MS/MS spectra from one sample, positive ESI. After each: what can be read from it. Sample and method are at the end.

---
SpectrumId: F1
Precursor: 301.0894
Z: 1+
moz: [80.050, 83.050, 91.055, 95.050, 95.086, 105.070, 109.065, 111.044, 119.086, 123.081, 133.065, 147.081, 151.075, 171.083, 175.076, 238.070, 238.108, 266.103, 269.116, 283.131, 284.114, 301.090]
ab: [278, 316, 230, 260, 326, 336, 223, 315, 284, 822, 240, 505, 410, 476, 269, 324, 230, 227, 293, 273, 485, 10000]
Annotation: Likely formula C11H18O8 ([M+Na]+, ion C11H18NaO8+). This ion alone may not settle the call. RT = 137 s

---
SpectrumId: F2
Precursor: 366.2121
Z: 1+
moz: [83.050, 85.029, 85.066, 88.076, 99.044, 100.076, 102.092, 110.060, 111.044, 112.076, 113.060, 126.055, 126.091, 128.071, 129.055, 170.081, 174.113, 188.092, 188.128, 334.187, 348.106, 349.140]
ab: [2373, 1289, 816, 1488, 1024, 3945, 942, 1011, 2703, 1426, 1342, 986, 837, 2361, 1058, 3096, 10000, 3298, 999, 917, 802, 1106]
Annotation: Likely formula C16H31NO8 ([M+H]+, ion C16H32NO8+). Class: Organooxygen compounds. RT = 142 s

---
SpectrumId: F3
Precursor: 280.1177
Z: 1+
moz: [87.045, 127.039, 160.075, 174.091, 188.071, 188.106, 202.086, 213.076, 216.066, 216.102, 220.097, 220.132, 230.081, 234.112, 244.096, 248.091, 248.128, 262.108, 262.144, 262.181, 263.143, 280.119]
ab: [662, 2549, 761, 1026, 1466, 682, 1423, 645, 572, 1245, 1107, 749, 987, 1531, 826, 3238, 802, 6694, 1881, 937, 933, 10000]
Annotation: Ion formula C14H18NO5+; adduct and structure open. RT = 160 s

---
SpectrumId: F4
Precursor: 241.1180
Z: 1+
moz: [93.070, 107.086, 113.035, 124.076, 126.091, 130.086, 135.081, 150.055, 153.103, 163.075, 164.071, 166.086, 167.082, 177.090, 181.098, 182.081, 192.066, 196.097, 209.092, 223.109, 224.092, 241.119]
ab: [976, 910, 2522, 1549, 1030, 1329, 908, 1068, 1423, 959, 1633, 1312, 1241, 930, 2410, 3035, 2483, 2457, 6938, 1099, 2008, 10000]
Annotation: Ion formula C11H17N2O4+; adduct and structure open. RT = 179 s

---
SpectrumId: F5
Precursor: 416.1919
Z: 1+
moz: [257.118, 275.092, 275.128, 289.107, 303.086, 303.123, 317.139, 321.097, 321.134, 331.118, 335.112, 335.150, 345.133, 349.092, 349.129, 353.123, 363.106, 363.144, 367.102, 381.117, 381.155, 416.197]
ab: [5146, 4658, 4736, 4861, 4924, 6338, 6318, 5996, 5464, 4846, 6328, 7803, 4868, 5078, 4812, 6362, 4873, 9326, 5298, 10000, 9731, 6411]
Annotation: No confident match or formula. RT = 275 s

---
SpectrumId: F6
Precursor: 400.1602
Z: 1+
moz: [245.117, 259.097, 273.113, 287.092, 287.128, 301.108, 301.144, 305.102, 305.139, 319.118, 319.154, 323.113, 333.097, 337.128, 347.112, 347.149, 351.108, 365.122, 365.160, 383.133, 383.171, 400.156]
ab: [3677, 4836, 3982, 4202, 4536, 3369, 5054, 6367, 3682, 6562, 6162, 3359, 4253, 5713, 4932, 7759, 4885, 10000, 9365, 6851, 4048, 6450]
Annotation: Unknown. RT = 285 s

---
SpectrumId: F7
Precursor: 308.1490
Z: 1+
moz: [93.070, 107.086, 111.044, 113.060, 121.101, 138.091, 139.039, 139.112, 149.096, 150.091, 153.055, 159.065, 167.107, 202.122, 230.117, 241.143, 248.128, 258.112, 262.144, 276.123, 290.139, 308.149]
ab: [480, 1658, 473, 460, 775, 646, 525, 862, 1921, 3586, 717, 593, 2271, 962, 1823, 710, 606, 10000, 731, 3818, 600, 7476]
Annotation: Ion formula C16H22NO5+; adduct and structure open. RT = 340 s

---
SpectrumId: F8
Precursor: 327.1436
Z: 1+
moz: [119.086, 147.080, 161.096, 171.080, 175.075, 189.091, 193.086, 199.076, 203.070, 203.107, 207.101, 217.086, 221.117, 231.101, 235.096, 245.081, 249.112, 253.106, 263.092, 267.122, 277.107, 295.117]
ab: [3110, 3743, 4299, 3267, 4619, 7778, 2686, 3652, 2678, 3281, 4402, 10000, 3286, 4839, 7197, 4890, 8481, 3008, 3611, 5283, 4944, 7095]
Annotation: Likely formula C16H22O7 ([M+H]+, ion C16H23O7+). RT = 376 s

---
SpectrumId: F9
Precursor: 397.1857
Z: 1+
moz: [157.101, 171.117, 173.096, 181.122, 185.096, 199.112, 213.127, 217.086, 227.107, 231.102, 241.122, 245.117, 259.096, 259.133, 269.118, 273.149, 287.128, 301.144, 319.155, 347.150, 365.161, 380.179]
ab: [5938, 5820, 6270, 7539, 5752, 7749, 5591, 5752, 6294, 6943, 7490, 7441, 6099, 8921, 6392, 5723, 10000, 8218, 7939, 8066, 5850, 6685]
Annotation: Likely formula C20H28O8 ([M+H]+, ion C20H29O8+). RT = 432 s

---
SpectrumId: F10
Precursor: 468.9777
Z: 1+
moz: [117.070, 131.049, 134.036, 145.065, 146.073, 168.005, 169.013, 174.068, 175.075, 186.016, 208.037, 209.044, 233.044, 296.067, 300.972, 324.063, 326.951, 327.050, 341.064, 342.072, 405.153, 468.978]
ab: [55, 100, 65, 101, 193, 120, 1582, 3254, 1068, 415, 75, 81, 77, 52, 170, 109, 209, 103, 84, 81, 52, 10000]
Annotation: Not annotated. RT = 489 s

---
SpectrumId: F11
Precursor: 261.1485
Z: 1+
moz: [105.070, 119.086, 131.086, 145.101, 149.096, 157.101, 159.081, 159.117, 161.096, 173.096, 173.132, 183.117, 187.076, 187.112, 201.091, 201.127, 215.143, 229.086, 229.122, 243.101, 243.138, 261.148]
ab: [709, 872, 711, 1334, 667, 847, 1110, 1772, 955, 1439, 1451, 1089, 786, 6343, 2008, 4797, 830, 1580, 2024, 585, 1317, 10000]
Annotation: Ion formula C16H21O3+; adduct and structure open. RT = 528 s

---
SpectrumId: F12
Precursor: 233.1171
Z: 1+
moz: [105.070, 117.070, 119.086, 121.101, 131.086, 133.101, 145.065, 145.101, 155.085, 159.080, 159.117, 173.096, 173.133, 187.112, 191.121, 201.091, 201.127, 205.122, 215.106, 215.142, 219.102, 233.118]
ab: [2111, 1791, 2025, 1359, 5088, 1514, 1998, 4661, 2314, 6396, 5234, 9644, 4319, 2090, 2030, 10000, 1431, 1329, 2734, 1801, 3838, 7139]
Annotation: Ion formula C14H17O3+; adduct and structure open. RT = 530 s

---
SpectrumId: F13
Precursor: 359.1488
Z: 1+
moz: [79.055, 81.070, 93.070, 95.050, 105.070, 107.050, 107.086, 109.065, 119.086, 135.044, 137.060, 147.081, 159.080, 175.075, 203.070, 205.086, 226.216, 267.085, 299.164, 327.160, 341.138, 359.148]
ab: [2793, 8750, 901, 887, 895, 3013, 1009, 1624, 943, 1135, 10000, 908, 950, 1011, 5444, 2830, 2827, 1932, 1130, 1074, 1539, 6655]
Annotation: Ion formula C20H23O6+; adduct and structure open. RT = 538 s

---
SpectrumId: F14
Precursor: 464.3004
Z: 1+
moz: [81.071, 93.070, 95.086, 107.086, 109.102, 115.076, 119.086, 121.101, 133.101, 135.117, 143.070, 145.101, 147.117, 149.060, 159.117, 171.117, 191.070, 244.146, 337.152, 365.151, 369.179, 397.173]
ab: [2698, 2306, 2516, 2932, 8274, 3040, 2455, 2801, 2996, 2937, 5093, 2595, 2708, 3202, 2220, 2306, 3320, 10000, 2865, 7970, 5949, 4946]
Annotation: Ion formula C26H42NO6+; adduct and structure open. RT = 571 s

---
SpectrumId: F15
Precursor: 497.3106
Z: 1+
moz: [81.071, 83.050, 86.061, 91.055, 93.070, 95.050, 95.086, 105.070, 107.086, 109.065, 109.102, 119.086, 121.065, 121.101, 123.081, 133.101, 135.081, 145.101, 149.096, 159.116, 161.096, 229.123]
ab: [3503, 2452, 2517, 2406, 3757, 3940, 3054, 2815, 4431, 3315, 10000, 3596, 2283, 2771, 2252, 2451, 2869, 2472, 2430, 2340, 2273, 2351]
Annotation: Ion formula C27H45O8+; adduct and structure open. RT = 580 s

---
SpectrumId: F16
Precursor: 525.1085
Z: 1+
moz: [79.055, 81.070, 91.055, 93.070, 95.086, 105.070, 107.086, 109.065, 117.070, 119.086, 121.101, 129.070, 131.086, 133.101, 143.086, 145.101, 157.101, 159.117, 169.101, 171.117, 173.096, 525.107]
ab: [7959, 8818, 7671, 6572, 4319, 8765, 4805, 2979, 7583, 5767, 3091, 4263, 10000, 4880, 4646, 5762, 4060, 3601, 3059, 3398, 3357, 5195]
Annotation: Formula only (level 4): ion C19H25O17+; adduct uncertain. RT = 581 s

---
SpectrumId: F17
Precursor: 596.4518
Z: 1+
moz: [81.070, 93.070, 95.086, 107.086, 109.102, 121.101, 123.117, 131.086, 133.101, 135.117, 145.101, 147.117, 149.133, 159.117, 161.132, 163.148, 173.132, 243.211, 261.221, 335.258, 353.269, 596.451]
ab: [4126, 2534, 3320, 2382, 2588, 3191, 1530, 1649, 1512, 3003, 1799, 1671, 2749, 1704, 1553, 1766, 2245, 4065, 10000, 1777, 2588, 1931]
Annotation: Ion formula C34H62NO7+; adduct and structure open. RT = 588 s

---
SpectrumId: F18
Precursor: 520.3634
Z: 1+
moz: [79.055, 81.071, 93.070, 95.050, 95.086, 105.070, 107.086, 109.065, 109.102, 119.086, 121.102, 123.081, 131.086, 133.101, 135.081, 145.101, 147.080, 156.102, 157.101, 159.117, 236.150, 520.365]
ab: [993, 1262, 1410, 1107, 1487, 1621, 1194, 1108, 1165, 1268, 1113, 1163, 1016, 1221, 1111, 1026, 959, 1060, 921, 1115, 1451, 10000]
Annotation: Ion formula C30H50NO6+; adduct and structure open. RT = 592 s

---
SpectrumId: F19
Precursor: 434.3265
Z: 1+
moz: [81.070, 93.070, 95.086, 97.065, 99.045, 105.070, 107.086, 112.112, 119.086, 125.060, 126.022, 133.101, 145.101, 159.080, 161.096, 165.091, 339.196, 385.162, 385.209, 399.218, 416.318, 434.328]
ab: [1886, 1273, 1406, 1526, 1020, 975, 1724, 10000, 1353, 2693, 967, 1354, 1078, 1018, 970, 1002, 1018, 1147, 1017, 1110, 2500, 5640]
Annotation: Ion formula C26H44NO4+; adduct and structure open. RT = 594 s

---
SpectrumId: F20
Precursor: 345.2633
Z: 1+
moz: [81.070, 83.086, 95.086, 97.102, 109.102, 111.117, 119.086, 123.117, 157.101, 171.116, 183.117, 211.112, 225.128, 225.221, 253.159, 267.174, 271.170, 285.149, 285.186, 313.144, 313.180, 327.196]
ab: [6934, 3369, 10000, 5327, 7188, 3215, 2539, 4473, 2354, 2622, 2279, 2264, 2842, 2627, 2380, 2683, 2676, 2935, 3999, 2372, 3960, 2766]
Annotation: Ion formula C19H37O5+; adduct and structure open. RT = 611 s

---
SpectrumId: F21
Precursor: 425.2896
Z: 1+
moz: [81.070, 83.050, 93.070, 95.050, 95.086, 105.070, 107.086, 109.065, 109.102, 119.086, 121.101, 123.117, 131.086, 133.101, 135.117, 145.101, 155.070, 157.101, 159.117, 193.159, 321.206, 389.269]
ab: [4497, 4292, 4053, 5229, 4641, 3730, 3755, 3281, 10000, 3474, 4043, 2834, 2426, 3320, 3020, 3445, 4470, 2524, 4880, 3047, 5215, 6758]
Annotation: Ion formula C24H41O6+; adduct and structure open. RT = 613 s

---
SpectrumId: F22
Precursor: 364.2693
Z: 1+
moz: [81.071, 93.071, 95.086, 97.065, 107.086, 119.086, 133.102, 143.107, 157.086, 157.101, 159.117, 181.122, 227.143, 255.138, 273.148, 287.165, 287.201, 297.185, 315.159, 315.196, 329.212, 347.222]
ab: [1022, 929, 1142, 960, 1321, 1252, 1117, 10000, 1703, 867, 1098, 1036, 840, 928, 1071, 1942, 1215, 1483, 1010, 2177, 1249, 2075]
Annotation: Likely formula C18H34O6 ([M+NH4]+, ion C18H38NO6+). RT = 628 s

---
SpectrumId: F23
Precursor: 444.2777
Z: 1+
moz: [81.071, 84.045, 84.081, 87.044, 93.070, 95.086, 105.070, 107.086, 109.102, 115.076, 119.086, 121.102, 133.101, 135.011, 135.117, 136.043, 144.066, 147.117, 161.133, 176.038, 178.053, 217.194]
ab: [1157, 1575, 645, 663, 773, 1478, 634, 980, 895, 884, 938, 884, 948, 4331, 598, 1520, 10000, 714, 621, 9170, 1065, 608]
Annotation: The ion is best explained as C23H42NO5S+. RT = 643 s

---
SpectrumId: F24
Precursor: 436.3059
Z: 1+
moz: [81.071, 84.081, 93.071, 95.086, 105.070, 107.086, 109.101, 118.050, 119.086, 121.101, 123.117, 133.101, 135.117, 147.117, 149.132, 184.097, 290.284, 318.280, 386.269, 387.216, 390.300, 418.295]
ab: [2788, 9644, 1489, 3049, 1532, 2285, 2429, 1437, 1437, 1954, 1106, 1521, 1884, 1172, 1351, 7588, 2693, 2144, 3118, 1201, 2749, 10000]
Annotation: Ion formula C25H42NO5+; adduct and structure open. RT = 645 s

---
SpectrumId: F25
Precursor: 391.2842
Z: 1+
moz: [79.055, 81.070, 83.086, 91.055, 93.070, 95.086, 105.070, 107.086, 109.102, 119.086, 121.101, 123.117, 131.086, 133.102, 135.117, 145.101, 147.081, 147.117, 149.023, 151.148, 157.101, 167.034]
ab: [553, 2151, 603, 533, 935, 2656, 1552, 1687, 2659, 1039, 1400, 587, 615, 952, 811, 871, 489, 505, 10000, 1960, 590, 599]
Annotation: Ion formula C24H39O4+; adduct and structure open. RT = 647 s

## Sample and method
Source given for the study: environmental samples
Instrument: Q Exactive
Extract: solid-phase extraction, PPL cartridge
Setting: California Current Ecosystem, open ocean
Material: seawater dissolved organic matter
Study: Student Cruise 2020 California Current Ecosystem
Tags: DOM, Ocean, CCE
Repository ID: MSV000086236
